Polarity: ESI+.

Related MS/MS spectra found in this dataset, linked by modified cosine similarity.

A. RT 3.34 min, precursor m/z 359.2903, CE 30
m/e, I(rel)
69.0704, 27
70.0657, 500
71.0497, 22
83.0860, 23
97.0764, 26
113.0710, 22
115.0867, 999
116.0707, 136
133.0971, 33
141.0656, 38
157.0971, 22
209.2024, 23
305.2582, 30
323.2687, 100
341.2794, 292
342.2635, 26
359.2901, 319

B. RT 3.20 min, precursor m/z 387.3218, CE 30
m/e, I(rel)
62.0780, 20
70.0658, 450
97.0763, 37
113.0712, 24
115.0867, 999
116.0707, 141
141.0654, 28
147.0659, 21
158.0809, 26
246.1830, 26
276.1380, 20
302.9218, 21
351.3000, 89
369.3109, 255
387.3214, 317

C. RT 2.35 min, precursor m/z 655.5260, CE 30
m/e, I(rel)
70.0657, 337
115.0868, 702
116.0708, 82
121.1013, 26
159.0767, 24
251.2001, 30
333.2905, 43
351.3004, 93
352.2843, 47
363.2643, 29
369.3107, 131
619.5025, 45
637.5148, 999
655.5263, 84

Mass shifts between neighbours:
B vs A: delta m/z 28.0315, +C2H4
C vs B: delta m/z 268.2042, +C16H28O3

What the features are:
B: C21H42N2O4, [M+H]+: 3-hydroxyhexadecanoyl ornithine or an isomer (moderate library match). C(CC)CCCCCCCCCCC(O)CC(=O)NC(CCCN)C(=O)O The spectrum does not place double bonds or branches.
A: The ion is C19H39N2O4+.
C: Level 4: C37H70N2O7 | [M+H]+.
